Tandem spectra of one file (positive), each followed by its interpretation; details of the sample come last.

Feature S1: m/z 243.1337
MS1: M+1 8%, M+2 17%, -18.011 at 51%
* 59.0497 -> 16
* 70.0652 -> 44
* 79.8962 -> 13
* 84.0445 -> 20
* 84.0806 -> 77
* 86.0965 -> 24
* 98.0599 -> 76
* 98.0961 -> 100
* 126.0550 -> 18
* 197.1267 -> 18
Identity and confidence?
Composition C11H19N2O4+; not identified further. Elutes at 19.7 min. CE 50.
Annotated peaks: 126.0550 C6H8NO2+; 98.0961 C6H12N+; 98.0599 C5H8NO+; 86.0965 C5H12N+; 84.0806 C5H10N+; 84.0445 C4H6NO+; 70.0652 C4H8N+; 59.0497 C3H7O+

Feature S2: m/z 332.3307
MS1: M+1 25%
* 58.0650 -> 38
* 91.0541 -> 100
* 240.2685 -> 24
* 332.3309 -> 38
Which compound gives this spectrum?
Benzyl-dimethyl-tetradecylammonium, CCCCCCCCCCCCCC[N+](C)(C)Cc1ccccc1 or a close isomer (C23H42N, [M]+). Elutes at 19.7 min. CE 50.
Annotated peaks: 332.3309 C23H42N+ (precursor); 240.2685 C16H34N+; 91.0541 C7H7+; 58.0650 C3H8N+
Chance of each structure for C23H42N [M]+: Benzyl-dimethyl-tetradecylammonium, CCCCCCCCCCCCCC[N+](C)(C)Cc1ccccc1 (0.97); none of these (0.03)

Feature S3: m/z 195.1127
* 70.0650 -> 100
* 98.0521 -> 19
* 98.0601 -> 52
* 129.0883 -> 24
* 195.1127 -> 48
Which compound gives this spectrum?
Composition C10H15N2O2+; not identified further. Elutes at 19.7 min. CE 50.
Annotated peaks: 195.1127 C10H15N2O2+ (precursor); 98.0601 C5H8NO+; 70.0650 C4H8N+

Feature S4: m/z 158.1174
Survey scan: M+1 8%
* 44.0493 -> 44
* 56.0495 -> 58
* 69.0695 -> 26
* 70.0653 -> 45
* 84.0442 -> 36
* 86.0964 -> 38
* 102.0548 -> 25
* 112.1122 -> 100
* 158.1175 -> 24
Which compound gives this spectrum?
Likely formula C8H15NO2 ([M+H]+, ion C8H16NO2+). Likely class: Carboxylic acids and derivatives. Elutes at 19.7 min. CE 50.
Annotated peaks: 158.1175 C8H16NO2+ (precursor); 112.1122 C7H14N+; 102.0548 C4H8NO2+; 86.0964 C5H12N+; 84.0442 C4H6NO+; 70.0653 C4H8N+; 69.0695 C5H9+; 56.0495 C3H6N+; 44.0493 C2H6N+
Chance of each structure for C8H15NO2 [M+H]+: 2-(ethenylamino)-4-methylpentanoic acid, C=CNC(CC(C)C)C(=O)O (0.19); 2-methyl-4-(2-methylpropyl)-1,3-oxazolidin-5-one, CC(C)CC1NC(C)OC1=O (0.09); 2-(pentylideneamino)propanoic acid, CCCCC=NC(C)C(=O)O (0.06); C=CNC(C(=O)O)C(C)CC (in silico) (0.05); none of these (0.61)

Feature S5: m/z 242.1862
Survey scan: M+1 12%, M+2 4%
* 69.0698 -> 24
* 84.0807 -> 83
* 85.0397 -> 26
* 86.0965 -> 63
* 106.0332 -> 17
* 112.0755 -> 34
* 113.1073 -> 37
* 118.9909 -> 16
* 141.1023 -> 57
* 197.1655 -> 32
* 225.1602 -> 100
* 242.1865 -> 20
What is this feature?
Likely formula C12H23N3O2 ([M+H]+, ion C12H24N3O2+). Elutes at 19.7 min. CE 50.
Annotated peaks: 242.1865 C12H24N3O2+ (precursor); 225.1602 C12H21N2O2+; 197.1655 C11H21N2O+; 141.1023 C7H13N2O+; 113.1073 C6H13N2+; 112.0755 C6H10NO+; 86.0965 C5H12N+; 85.0397 C3H5N2O+; 84.0807 C5H10N+; 69.0698 C5H9+
Chance of each structure for C12H23N3O2 [M+H]+: 3-(4-aminobutyl)-6-(2-methylpropyl)piperazine-2,5-dione, CC(C)CC1NC(=O)C(CCCCN)NC1=O (0.34); 3-(4-aminobutyl)-6-[(2S)-butan-2-yl]piperazine-2,5-dione, CCC(C)C1NC(=O)C(CCCCN)NC1=O (in silico) (0.12); none of these (0.54)

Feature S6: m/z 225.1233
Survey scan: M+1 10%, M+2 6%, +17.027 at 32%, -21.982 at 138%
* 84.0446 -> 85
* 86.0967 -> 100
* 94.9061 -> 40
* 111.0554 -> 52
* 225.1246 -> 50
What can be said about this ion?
Composition C11H17N2O3+; not identified further. Elutes at 19.7 min. CE 50.
Annotated peaks: 225.1246 C11H17N2O3+ (precursor); 111.0554 C5H7N2O+; 86.0967 C5H12N+; 84.0446 C4H6NO+
Chance of each structure: Pyroglutamylleucine, CC(C)CC(NC(=O)C1CCC(=O)N1)C(=O)O as [M+H-H2O]+ (0.15); 2-[4-(methylamino)butan-2-yloxy]pyridine-3-carboxylic acid, CNCCC(C)Oc1ncccc1C(=O)O as [M+H]+ (0.03); none of these (0.82)

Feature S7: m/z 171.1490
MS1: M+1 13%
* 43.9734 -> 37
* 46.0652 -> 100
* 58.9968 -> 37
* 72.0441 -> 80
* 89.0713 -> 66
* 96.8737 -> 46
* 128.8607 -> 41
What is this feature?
Composition C9H19N2O+; not identified further. Elutes at 19.7 min. CE 50.
Annotated peaks: 89.0713 C3H9N2O+; 72.0441 C3H6NO+; 46.0652 C2H8N+
Chance of each structure for C9H18N2O [M+H]+: 3-Cyclohexyl-1,1-dimethylurea, CN(C)C(=O)NC1CCCCC1 (0.13); none of these (0.87)

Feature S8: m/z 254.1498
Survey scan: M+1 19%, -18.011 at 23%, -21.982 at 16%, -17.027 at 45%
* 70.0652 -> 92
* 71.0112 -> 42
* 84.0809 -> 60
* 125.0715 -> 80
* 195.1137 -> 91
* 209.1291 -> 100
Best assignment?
Composition C12H20N3O3+; not identified further. Elutes at 19.7 min. CE 50.
Annotated peaks: 209.1291 C11H17N2O2+; 125.0715 C6H9N2O+; 84.0809 C5H10N+; 70.0652 C4H8N+

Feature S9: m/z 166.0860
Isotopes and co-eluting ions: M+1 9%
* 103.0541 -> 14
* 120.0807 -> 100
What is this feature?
[M+H]+ of Phenylalanine (C9H11NO2); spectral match. O=C(O)C(N)Cc1ccccc1. Elutes at 19.7 min. CE 50.
Annotated peaks: 120.0807 C8H10N+; 103.0541 C8H7+

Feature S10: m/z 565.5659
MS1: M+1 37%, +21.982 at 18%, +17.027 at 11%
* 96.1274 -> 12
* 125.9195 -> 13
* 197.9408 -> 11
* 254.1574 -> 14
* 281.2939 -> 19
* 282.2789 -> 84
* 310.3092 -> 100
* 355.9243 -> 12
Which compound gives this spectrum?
Likely formula C36H72N2O2 ([M+H]+, ion C36H73N2O2+). Elutes at 19.7 min. CE 50.
Annotated peaks: 310.3092 C20H40NO+; 282.2789 C18H36NO+
Chance of each structure for C36H72N2O2 [M+H]+: N-[2-(hexadecanoylamino)ethyl]octadecanamide, CCCCCCCCCCCCCCCCCC(=O)NCCNC(=O)CCCCCCCCCCCCCCC (0.52); none of these (0.48)

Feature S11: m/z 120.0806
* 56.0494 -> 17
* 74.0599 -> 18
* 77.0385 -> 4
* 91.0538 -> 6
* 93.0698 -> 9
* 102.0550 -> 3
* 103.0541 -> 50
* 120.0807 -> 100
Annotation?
Composition C8H10N+; not identified further. May be an in-source fragment. Elutes at 19.7 min. CE 50.
Annotated peaks: 120.0807 C8H10N+ (precursor); 103.0541 C8H7+; 93.0698 C7H9+; 91.0538 C7H7+; 77.0385 C6H5+; 56.0494 C3H6N+

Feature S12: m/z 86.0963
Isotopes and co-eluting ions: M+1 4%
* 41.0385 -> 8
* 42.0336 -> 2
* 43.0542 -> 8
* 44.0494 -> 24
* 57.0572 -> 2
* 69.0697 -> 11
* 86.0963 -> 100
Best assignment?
Composition C5H12N+; not identified further. Elutes at 19.7 min. CE 50.
Annotated peaks: 86.0963 C5H12N+ (precursor); 69.0697 C5H9+; 44.0494 C2H6N+; 43.0542 C3H7+; 42.0336 C2H4N+; 41.0385 C3H5+

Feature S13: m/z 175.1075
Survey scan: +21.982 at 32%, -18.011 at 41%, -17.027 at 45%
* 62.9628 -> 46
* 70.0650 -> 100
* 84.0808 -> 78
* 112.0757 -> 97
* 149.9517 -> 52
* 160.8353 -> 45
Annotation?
Composition C7H15N2O3+; not identified further. Elutes at 19.7 min. CE 50.
Annotated peaks: 112.0757 C6H10NO+; 84.0808 C5H10N+; 70.0650 C4H8N+

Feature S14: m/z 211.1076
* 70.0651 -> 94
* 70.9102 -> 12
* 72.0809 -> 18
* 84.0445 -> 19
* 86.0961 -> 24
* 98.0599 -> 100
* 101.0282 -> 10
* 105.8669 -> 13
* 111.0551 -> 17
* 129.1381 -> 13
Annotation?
Composition C10H15N2O3+; not identified further. Elutes at 19.7 min. CE 50.
Annotated peaks: 111.0551 C5H7N2O+; 98.0599 C5H8NO+; 86.0961 C5H12N+; 84.0445 C4H6NO+; 72.0809 C4H10N+; 70.0651 C4H8N+
Chance of each structure for C10H14N2O3 [M+H]+: Cyclic-Pro-hyp, O=C1C2CC(O)CN2C(=O)C2CCCN12 (0.10); none of these (0.90)

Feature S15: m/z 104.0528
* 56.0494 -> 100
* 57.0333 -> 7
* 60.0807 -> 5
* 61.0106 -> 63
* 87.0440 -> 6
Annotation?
Composition C4H10NS+; not identified further. May be an in-source fragment. Elutes at 19.7 min. CE 50.
Annotated peaks: 61.0106 C2H5S+; 60.0807 C3H10N+; 56.0494 C3H6N+

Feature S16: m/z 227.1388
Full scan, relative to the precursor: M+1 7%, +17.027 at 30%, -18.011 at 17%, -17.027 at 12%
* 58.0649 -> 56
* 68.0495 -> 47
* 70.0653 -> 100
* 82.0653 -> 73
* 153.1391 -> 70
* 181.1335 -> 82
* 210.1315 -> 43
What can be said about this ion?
Likely formula C11H18N2O3 ([M+H]+, ion C11H19N2O3+). Likely class: Carboxylic acids and derivatives. Elutes at 19.7 min. CE 50.
Annotated peaks: 181.1335 C10H17N2O+; 153.1391 C9H17N2+; 82.0653 C5H8N+; 70.0653 C4H8N+; 68.0495 C4H6N+; 58.0649 C3H8N+

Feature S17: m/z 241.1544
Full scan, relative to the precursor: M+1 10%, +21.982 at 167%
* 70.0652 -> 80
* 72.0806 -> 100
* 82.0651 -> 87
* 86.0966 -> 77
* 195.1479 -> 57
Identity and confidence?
Composition C12H21N2O3+; not identified further. Elutes at 19.7 min. CE 50.
Annotated peaks: 86.0966 C5H12N+; 82.0651 C5H8N+; 72.0806 C4H10N+; 70.0652 C4H8N+

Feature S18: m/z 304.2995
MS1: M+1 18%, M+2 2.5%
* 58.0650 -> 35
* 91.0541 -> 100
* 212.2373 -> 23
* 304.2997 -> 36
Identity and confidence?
Benzododecinium, CCCCCCCCCCCC[N+](C)(C)Cc1ccccc1 or a close isomer (C21H38N, [M]+). Elutes at 19.7 min. CE 50.
Annotated peaks: 304.2997 C21H38N+ (precursor); 212.2373 C14H30N+; 91.0541 C7H7+; 58.0650 C3H8N+
Chance of each structure for C21H38N [M]+: Benzododecinium, CCCCCCCCCCCC[N+](C)(C)Cc1ccccc1 (0.97); none of these (0.03)

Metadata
Organism: Escherichia coli
Instrument: Thermo Orbitrap Exploris 240
Material: culture supernatant
Time: 2 h
Strain: clinical isolate
Treatment: untreated growth control
Run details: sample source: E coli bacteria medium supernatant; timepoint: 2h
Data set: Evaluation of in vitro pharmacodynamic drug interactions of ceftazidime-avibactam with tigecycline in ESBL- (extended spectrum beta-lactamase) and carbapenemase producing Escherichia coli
